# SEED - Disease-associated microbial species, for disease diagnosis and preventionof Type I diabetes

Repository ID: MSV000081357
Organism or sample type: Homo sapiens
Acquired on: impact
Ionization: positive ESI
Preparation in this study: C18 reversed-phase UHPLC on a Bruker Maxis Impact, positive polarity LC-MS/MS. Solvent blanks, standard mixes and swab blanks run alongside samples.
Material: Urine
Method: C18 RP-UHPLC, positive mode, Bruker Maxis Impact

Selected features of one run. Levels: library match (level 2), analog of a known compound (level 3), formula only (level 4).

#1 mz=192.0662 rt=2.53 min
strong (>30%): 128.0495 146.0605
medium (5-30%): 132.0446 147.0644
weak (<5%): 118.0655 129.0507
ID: [M+H]+ of (2-oxo-2,3-dihydro-1H-indol-3-yl)acetic acid (C10H9NO3); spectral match. O=C(O)CC1C(=O)Nc2ccccc21 The isomer 2-oxo-1,2,3,4-tetrahydroquinoline-4-carboxylic acid (O=C1CC(C(=O)O)c2ccccc2N1) fits about as well. Class: Organoheterocyclic compounds / Indoles and derivatives.
Peak assignments: 146.0605 = C9H8NO+; 132.0446 = C8H6NO+; 128.0495 = C9H6N+; 118.0655 = C8H8N+

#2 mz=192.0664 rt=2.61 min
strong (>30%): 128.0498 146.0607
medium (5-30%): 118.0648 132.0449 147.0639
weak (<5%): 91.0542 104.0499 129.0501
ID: Level 2: (2-oxo-2,3-dihydro-1H-indol-3-yl)acetic acid | C10H9NO3 | [M+H]+ | O=C(O)CC1C(=O)Nc2ccccc21 Could also be 2-oxo-1,2,3,4-tetrahydroquinoline-4-carboxylic acid (O=C1CC(C(=O)O)c2ccccc2N1). Belongs to Organoheterocyclic compounds / Indoles and derivatives.
Peak assignments: 146.0607 = C9H8NO+; 132.0449 = C8H6NO+; 128.0498 = C9H6N+; 118.0648 = C8H8N+; 104.0499 = C7H6N+; 91.0542 = C7H7+

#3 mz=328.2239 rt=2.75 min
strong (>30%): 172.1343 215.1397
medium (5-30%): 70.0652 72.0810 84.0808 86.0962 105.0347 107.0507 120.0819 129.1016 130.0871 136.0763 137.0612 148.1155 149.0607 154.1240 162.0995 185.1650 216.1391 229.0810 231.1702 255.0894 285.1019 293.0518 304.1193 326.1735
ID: C16H30N3O4+; most likely C16H29N3O4 as [M+H]+. No structure assigned.
Structure candidates for C16H29N3O4 [M+H]+, most likely first: Ile-Pro-Val, CCC(C)C(N)C(=O)N1CCCC1C(=O)NC(C(=O)O)C(C)C: 0.06; Ile-Val-Pro, CCC(C)C(N)C(=O)NC(C(=O)N1CCCC1C(=O)O)C(C)C: 0.05; other: 0.89
Peak assignments: 231.1702 = C11H23N2O3+; 216.1391 = C14H18NO+; 215.1397 = C10H19N2O3+; 185.1650 = C10H21N2O+; 172.1343 = C9H18NO2+; 154.1240 = C9H16NO+; 149.0607 = C9H9O2+; 137.0612 = C8H9O2+; 136.0763 = C8H10NO+; 130.0871 = C6H12NO2+; 129.1016 = C6H13N2O+; 120.0819 = C8H10N+; 107.0507 = C7H7O+; 105.0347 = C7H5O+; 86.0962 = C5H12N+; 84.0808 = C5H10N+; 72.0810 = C4H10N+; 70.0652 = C4H8N+

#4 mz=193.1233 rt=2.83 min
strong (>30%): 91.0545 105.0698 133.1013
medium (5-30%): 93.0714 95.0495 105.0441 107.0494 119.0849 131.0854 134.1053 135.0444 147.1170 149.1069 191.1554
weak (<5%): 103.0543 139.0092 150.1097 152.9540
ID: Ion formula C12H17O2+; adduct and structure open.
Peak assignments: 147.1170 = C11H15+; 135.0444 = C8H7O2+; 133.1013 = C10H13+; 131.0854 = C10H11+; 119.0849 = C9H11+; 107.0494 = C7H7O+; 105.0698 = C8H9+; 103.0543 = C8H7+; 95.0495 = C6H7O+; 93.0714 = C7H9+; 91.0545 = C7H7+

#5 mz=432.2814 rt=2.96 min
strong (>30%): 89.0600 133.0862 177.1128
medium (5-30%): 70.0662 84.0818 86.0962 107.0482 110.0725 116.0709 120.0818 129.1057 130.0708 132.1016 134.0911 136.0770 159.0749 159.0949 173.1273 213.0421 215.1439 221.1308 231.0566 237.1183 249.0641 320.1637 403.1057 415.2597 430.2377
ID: Ion formula C18H42NO10+; adduct and structure open. Class: Organooxygen compounds.
Peak assignments: 221.1308 = C17H17+; 215.1439 = C15H19O+; 177.1128 = C8H17O4+; 133.0862 = C6H13O3+; 107.0482 = C7H7O+; 89.0600 = C4H9O2+

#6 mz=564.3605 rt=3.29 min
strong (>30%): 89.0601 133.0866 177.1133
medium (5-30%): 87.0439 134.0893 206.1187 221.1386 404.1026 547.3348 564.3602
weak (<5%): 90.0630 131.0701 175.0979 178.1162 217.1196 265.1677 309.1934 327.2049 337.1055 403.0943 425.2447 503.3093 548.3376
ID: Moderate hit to dodecaethylene glycol, OCCOCCOCCOCCOCCOCCOCCOCCOCCOCCOCCOCCO; C24H50O13 as [M+NH4]+. The formula is firmer than the structure. Class: Organic oxygen compounds / Organooxygen compounds.
Peak assignments: 564.3602 = C24H54NO13+ precursor; 547.3348 = C24H51O13+; 309.1934 = C14H29O7+; 221.1386 = C10H21O5+; 177.1133 = C8H17O4+; 175.0979 = C8H15O4+; 133.0866 = C6H13O3+; 131.0701 = C6H11O3+; 89.0601 = C4H9O2+; 87.0439 = C4H7O2+

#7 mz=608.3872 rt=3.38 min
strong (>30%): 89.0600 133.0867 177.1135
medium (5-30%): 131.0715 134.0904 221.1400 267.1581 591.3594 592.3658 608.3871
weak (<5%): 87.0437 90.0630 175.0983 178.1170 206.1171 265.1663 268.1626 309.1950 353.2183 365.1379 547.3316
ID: Formula C26H54O14, ion [M+NH4]+. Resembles HO-PEG13-OH (OCCOCCOCCOCCOCCOCCOCCOCCOCCOCCOCCOCCOCCO) but not peak for peak; possibly an isomer.
Peak assignments: 608.3871 = C26H58NO14+ precursor; 265.1663 = C12H25O6+; 221.1400 = C10H21O5+; 177.1135 = C8H17O4+; 133.0867 = C6H13O3+; 89.0600 = C4H9O2+; 87.0437 = C4H7O2+

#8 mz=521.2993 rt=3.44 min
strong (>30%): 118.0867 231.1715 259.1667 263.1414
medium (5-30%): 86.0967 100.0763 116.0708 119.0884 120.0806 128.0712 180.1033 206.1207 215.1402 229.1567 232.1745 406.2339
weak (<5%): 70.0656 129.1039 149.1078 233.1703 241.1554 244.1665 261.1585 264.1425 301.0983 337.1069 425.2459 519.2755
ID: C26H41N4O7+; most likely C26H40N4O7 as [M+H]+. No structure assigned. Class: Carboxylic acids and derivatives.
Peak assignments: 425.2459 = C25H33N2O4+; 406.2339 = C21H32N3O5+; 337.1069 = C15H17N2O7+; 244.1665 = C11H22N3O3+; 241.1554 = C12H21N2O3+; 231.1715 = C11H23N2O3+; 215.1402 = C10H19N2O3+; 180.1033 = C10H14NO2+; 149.1078 = C9H13N2+; 129.1039 = C6H13N2O+; 128.0712 = C6H10NO2+; 120.0806 = C8H10N+; 118.0867 = C5H12NO2+; 116.0708 = C5H10NO2+; 100.0763 = C5H10NO+; 86.0967 = C5H12N+; 70.0656 = C4H8N+

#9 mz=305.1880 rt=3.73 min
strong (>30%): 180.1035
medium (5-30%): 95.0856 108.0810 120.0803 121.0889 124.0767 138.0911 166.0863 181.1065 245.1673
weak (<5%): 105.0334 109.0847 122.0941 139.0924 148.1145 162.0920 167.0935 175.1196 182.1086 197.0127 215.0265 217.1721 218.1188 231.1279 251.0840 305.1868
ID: Ion formula C17H25N2O3+; adduct and structure open.
Peak assignments: 305.1868 = C17H25N2O3+ precursor; 245.1673 = C15H21N2O+; 180.1035 = C10H14NO2+; 166.0863 = C9H12NO2+; 162.0920 = C10H12NO+; 138.0911 = C8H12NO+; 124.0767 = C7H10NO+; 120.0803 = C8H10N+; 108.0810 = C7H10N+; 95.0856 = C7H11+

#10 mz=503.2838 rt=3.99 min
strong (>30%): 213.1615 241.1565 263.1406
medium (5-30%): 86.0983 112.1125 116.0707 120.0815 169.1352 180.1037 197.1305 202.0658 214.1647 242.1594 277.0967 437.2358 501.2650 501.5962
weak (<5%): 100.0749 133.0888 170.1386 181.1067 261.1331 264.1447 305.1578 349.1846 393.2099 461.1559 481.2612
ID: C26H39N4O6+; most likely C26H38N4O6 as [M+H]+. No structure assigned.
Peak assignments: 437.2358 = C21H33N4O6+; 277.0967 = C12H13N4O4+; 202.0658 = C15H8N+; 180.1037 = C10H14NO2+; 169.1352 = C9H17N2O+; 120.0815 = C8H10N+; 116.0707 = C5H10NO2+; 112.1125 = C7H14N+; 86.0983 = C5H12N+

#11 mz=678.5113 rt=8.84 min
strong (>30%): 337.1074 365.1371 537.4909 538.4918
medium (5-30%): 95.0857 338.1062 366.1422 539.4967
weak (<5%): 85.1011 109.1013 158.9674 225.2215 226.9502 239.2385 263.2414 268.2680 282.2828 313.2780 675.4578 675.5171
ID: [M+H]+ of PE 31:0, C36H72NO8P (rule-based lipid annotation).
Peak assignments: 537.4909 = C34H65O4+; 95.0857 = C7H11+; 85.1011 = C6H13+

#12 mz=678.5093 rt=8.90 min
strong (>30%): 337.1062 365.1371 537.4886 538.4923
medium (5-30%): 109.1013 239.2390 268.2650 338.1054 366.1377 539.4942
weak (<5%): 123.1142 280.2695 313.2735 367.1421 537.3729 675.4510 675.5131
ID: [M+H]+ of PE 31:0, C36H72NO8P (rule-based lipid annotation). Sum composition; the individual chains are not resolved.
Peak assignments: 537.4886 = C34H65O4+; 268.2650 = C17H34NO+; 239.2390 = C16H31O+; 109.1013 = C8H13+

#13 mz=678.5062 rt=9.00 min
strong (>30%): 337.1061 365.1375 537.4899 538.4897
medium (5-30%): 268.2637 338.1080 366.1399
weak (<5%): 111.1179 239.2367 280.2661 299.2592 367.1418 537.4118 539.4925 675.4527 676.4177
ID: Fragments are those of a phosphatidylethanolamine. Mass fits PE 31:0, C36H72NO8P, as [M+H]+. Sum composition; the individual chains are not resolved.
Peak assignments: 537.4899 = C34H65O4+; 280.2661 = C18H34NO+; 268.2637 = C17H34NO+; 239.2367 = C16H31O+
